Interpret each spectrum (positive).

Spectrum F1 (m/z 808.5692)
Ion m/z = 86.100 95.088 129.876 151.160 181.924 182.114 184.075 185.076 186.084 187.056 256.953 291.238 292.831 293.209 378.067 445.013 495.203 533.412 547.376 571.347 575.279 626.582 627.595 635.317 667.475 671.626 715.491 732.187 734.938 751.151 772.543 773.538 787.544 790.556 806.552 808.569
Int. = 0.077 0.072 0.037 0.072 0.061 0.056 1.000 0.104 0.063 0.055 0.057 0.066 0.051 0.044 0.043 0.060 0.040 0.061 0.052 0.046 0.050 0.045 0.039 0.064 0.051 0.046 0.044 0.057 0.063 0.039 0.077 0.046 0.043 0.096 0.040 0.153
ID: Composition C42H83NO11P+; not identified further. Class: Glycerophospholipids. Observed at 7.8 min.
Candidates, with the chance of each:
- CCCCCCCCCCCCCCCC(=O)OCC(COP(=O)([O-])OCC[N+](C)(C)C)OC(=O)CCCCCCCC1OOC(CCCCCCCC)O1 as [M+H]+ 22%
- CCCCCCCCCCCCCCCC(=O)OCC(COP(=O)(O)OCC[N+](C)(C)C)OC(=O)CCCCCCCC1OOOC1CCCCCCCC as [M]+ 3%
- not listed 75%
Peak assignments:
- 184.075 = C12H10NO+
- 293.209 = C18H29O3+
- 547.376 = C29H56O7P+
- 715.491 = C39H72O9P+
- 772.543 = C42H79NO9P+
- 773.538 = C42H78O10P+
- 790.556 = C42H81NO10P+
- 808.569 = precursor

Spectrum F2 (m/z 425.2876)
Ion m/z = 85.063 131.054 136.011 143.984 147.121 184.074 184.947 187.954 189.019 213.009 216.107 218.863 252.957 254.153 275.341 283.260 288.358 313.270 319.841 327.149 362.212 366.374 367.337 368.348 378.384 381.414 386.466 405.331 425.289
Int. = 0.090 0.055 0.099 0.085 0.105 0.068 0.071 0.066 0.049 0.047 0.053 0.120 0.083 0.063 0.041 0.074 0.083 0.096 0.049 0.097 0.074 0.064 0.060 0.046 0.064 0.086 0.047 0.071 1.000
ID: Unknown. Observed at 8.6 min.

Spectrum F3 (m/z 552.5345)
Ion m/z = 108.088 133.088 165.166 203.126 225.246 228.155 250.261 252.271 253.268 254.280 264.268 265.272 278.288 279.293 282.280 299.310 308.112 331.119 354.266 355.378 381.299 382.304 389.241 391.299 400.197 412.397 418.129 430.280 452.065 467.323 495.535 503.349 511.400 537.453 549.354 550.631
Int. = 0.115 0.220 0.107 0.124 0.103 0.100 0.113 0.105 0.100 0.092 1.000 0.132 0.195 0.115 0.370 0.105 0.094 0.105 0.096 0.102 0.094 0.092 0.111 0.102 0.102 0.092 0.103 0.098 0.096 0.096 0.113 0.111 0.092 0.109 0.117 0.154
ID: ceramide; Cer 18:1;O2/17:0; C35H69NO3; [M+H]+. Double-bond positions are not determined. Observed at 9.2 min.
Peak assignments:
- 264.268 = C18H34N+
- 282.280 = C18H36NO+

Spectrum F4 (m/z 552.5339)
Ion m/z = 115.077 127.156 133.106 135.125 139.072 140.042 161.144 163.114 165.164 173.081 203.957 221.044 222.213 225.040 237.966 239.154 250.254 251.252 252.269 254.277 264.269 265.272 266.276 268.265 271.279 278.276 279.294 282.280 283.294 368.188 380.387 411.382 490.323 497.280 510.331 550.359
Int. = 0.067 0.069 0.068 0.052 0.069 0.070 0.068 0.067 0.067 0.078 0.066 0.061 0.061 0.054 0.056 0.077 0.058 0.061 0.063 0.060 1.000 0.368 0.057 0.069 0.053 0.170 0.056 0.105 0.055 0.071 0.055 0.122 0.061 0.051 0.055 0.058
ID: Cer 18:1;O2/17:0, C35H69NO3, [M+H]+; ceramide by its class-specific fragments. Observed at 9.5 min.
Peak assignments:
- 165.164 = C12H21+
- 250.254 = C17H32N+
- 252.269 = C17H34N+
- 264.269 = C18H34N+
- 268.265 = C17H34NO+
- 282.280 = C18H36NO+
- 380.387 = C25H50NO+
- 411.382 = C26H51O3+

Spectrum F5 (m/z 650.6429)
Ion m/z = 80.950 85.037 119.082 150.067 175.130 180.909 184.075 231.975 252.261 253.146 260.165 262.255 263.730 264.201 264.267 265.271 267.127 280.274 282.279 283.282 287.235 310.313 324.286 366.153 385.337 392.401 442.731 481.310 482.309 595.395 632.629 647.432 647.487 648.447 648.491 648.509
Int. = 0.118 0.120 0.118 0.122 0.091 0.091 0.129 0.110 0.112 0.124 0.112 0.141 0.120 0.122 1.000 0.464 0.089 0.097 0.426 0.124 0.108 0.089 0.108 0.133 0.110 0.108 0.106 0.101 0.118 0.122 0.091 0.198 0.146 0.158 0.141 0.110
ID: Cer 18:1;O2/24:0, C42H83NO3, [M+H]+; ceramide by its class-specific fragments. Double-bond positions are not determined. Observed at 10.3 min.
Peak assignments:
- 262.255 = C18H32N+
- 264.267 = C18H34N+
- 282.279 = C18H36NO+
- 287.235 = C20H31O+
- 310.313 = C20H40NO+

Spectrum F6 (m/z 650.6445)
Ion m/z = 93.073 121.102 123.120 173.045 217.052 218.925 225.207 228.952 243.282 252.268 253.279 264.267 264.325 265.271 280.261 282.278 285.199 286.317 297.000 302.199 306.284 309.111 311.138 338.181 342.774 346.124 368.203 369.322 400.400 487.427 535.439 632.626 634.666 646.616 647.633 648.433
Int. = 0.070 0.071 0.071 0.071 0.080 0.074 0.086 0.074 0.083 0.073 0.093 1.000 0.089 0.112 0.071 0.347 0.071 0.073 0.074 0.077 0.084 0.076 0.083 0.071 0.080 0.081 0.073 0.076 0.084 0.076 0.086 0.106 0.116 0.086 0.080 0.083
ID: Fragments are those of a ceramide. Mass fits Cer 18:1;O2/24:0, C42H83NO3, as [M+H]+. Observed at 10.3 min.
Peak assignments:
- 121.102 = C9H13+
- 252.268 = C17H34N+
- 264.267 = C18H34N+
- 280.261 = C18H34NO+
- 282.278 = C18H36NO+

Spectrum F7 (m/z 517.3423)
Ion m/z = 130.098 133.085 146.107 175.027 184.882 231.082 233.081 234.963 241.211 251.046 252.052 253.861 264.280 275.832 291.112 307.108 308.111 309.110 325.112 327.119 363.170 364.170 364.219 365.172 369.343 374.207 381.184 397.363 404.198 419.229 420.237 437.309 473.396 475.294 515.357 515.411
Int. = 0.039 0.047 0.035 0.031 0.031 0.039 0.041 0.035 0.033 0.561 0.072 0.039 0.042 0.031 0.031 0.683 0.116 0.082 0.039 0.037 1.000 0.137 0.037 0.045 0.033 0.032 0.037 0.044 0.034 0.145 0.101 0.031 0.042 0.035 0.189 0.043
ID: C31H50O4P+; most likely C31H49O4P as [M+H]+. No structure assigned. Class: Organic phosphoric acids and derivatives. Observed at 10.3 min.
Candidates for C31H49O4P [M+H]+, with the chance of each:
- CC(C)OP(=O)(Oc1ccc(C(C)(C)C)cc1C(C)(C)C)Oc1ccc(C(C)(C)C)cc1C(C)(C)C (in silico) 14%
- CCCOP(=O)(Oc1ccc(C(C)(C)C)cc1C(C)(C)C)Oc1ccc(C(C)(C)C)cc1C(C)(C)C (in silico) 6%
- not listed 80%
Peak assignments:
- 251.046 = C12H12O4P+
- 307.108 = C16H20O4P+
- 363.170 = C20H28O4P+

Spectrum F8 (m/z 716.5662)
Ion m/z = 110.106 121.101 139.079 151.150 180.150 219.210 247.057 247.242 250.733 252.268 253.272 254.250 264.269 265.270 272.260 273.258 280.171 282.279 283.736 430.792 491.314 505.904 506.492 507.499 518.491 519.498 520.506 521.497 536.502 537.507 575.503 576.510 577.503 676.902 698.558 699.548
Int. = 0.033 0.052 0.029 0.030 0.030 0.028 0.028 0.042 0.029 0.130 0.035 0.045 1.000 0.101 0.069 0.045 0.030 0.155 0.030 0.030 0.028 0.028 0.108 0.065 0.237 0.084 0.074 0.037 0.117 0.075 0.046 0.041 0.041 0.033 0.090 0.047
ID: [M+H]+ of C40H77NO9. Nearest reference: HexCer 34:1;O3; the fit is partial. Observed at 10.6 min.
Peak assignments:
- 252.268 = C17H34N+
- 264.269 = C18H34N+
- 272.260 = C16H34NO2+
- 282.279 = C18H36NO+
- 506.492 = C33H64NO2+
- 518.491 = C34H64NO2+
- 520.506 = C34H66NO2+
- 536.502 = C34H66NO3+
- 698.558 = C40H76NO8+

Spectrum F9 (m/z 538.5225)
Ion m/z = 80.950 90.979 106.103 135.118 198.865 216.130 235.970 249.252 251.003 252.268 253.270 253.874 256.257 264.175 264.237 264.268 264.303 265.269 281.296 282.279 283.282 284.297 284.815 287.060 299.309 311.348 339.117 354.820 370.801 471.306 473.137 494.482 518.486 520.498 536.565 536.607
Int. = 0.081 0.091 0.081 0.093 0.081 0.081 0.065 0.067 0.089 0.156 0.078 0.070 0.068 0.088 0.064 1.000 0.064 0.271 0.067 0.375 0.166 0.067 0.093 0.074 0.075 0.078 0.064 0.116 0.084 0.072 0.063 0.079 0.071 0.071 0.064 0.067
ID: Head-group and chain ions give ceramide: Cer 18:1;O2/16:0, C34H67NO3, [M+H]+. Observed at 12.4 min.
Peak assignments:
- 135.118 = C10H15+
- 252.268 = C17H34N+
- 264.268 = C18H34N+
- 282.279 = C18H36NO+
- 284.297 = C18H38NO+

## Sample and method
MS platform: maXis
Run type: blank
Dataset: CF Strains ASM Media
Tags: Cystic Fibrosis, isolates, pathogen
Repository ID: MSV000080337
